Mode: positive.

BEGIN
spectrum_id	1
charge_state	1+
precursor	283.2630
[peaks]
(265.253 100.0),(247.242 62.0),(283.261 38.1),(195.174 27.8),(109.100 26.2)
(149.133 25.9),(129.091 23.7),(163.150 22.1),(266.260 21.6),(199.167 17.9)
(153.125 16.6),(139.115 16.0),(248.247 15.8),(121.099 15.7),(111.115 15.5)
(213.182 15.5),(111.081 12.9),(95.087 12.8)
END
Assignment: The ion is C18H35O2+. tR 618 s.
Fragment ions: m/z 109.100 C8H13+ loss of C10H22O2 | m/z 111.081 C7H11O+ loss of C11H24O | m/z 129.091 C7H13O2+ loss of C11H22 | m/z 149.133 C11H17+ loss of C7H18O2 | m/z 195.174 C13H23O+ loss of C5H12O | m/z 247.242 C18H31+ loss of 2 H2O | m/z 265.253 C18H33O+ loss of H2O | m/z 283.261 C18H35O2+ precursor

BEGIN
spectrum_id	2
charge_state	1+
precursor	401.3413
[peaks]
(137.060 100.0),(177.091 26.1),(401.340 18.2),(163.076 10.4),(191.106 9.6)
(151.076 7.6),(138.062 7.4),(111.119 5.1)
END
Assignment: The ion is C27H45O2+. Class: Prenol lipids. tR 600 s.
Candidates for C27H44O2 [M+H]+, with the chance of each: CC(=CCCC1(C)CCc2cc(O)cc(C)c2O1)CCCC(C)CCCC(C)C: 0.30 | something else: 0.70
Fragment ions: m/z 137.060 C8H9O2+ | m/z 151.076 C9H11O2+ | m/z 163.076 C10H11O2+ | m/z 177.091 C11H13O2+ | m/z 191.106 C12H15O2+ | m/z 401.340 C27H45O2+ precursor

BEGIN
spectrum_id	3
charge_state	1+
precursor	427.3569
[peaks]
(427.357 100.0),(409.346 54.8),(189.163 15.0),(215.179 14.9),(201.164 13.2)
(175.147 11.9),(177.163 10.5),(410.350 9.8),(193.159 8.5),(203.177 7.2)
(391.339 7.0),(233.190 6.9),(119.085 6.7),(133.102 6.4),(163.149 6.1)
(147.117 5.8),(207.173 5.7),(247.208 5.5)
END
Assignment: The ion is C29H47O2+. tR 582 s.
Fragment ions: m/z 119.085 C9H11+ | m/z 133.102 C10H13+ | m/z 147.117 C11H15+ | m/z 163.149 C12H19+ | m/z 177.163 C13H21+ | m/z 189.163 C14H21+ | m/z 193.159 C13H21O+ | m/z 201.164 C15H21+ | m/z 215.179 C16H23+ | m/z 233.190 C16H25O+ loss of C13H22O | m/z 409.346 C29H45O+ loss of H2O | m/z 427.357 C29H47O2+ precursor

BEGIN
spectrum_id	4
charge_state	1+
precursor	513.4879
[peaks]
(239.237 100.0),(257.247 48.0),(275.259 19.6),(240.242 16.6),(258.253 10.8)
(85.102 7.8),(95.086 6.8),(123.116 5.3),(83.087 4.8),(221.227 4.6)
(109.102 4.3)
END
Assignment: The ion is C32H65O4+. Class: Fatty Acyls. tR 603 s.
Fragment ions: m/z 85.102 C6H13+ | m/z 95.086 C7H11+ | m/z 109.102 C8H13+ | m/z 221.227 C16H29+ | m/z 239.237 C16H31O+ | m/z 257.247 C16H33O2+ | m/z 275.259 C16H35O3+

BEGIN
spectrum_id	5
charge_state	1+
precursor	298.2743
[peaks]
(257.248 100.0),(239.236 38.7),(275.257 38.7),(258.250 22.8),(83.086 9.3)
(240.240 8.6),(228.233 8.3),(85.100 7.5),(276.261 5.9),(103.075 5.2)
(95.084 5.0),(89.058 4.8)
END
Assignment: The ion is C18H36NO2+. tR 602 s.
Fragment ions: m/z 83.086 C6H11+ | m/z 103.075 C5H11O2+ loss of C13H25N | m/z 228.233 C14H30NO+ loss of C4H6O | m/z 239.236 C16H31O+ loss of C2H5NO | m/z 257.248 C16H33O2+ loss of C2H3N

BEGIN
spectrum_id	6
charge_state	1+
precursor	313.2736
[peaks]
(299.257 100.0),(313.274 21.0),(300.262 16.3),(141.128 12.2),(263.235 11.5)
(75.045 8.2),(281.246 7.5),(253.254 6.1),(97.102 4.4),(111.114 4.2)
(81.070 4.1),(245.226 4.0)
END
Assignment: C19H37O3+; most likely C19H36O3 as [M+H]+. No structure assigned. Class: Fatty Acyls. tR 595 s.
Fragment ions: m/z 75.045 C3H7O2+ | m/z 81.070 C6H9+ | m/z 141.128 C9H17O+ loss of C10H20O2 | m/z 245.226 C18H29+ loss of CH8O3 | m/z 253.254 C17H33O+ loss of C2H4O2 | m/z 299.257 C18H35O3+ loss of CH2 | m/z 313.274 C19H37O3+ precursor

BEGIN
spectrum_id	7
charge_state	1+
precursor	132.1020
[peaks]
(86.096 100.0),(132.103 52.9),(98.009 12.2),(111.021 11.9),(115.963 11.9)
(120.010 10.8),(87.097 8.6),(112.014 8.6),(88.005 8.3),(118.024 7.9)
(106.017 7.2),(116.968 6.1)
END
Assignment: C6H14NO2+; most likely C6H13NO2 as [M+H]+. No structure assigned. Class: Carboxylic acids and derivatives. tR 656 s.
Candidates for C6H13NO2 [M+H]+, with the chance of each: Leucine, CC(C)CC(N)C(=O)O: 0.25 | Isoleucine, CCC(C)C(N)C(=O)O: 0.07 | something else: 0.68
Fragment ions: m/z 86.096 C5H12N+ loss of CH2O2 | m/z 132.103 C6H14NO2+ precursor

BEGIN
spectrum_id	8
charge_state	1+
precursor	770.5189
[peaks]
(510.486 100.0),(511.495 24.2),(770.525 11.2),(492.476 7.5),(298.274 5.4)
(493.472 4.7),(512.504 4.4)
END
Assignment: C38H77NO12P+; most likely C38H76NO12P as [M+H]+. No structure assigned. Class: Sphingolipids. tR 649 s.
Fragment ions: m/z 298.274 C18H36NO2+ | m/z 492.476 C32H62NO2+ | m/z 510.486 C32H64NO3+ | m/z 512.504 C32H66NO3+ | m/z 770.525 C38H77NO12P+ precursor

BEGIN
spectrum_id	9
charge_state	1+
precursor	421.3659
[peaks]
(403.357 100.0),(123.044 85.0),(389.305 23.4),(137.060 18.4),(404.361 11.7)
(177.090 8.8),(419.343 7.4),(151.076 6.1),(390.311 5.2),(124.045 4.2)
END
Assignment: C27H49O3+; most likely C27H48O3 as [M+H]+. No structure assigned. tR 614 s.
Fragment ions: m/z 123.044 C7H7O2+ | m/z 137.060 C8H9O2+ | m/z 151.076 C9H11O2+ | m/z 177.090 C11H13O2+ | m/z 403.357 C27H47O2+ loss of H2O

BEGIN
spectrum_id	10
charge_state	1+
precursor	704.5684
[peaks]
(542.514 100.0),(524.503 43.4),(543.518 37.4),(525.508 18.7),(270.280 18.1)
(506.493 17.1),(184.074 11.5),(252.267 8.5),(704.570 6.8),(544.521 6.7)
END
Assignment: C39H78NO9+; most likely C39H77NO9 as [M+H]+. No structure assigned. Class: Sphingolipids. tR 686 s.
Fragment ions: m/z 184.074 C9H12O4+• | m/z 270.280 C17H36NO+ | m/z 506.493 C33H64NO2+ loss of C6H14O7 | m/z 524.503 C33H66NO3+ loss of C6H12O6 | m/z 542.514 C33H68NO4+ loss of C6H10O5 | m/z 704.570 C39H78NO9+ precursor

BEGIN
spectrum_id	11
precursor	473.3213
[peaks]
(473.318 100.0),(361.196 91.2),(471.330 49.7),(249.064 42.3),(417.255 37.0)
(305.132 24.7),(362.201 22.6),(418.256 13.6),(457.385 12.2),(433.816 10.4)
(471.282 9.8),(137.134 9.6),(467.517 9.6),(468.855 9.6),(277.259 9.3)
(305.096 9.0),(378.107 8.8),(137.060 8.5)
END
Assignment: Unknown. tR 688 s.

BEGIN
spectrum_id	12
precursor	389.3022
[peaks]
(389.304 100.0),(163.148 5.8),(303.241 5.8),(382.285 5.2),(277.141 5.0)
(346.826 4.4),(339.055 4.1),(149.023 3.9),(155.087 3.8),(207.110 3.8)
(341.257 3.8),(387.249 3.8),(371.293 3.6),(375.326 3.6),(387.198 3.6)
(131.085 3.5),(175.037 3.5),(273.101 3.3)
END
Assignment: No annotation. tR 623 s.

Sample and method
Sample origin: Mus musculus
Mass spectrometer: Bruker impact HD (Q-TOF)
Material: cecum
Time: embryonic day 17.5
Study: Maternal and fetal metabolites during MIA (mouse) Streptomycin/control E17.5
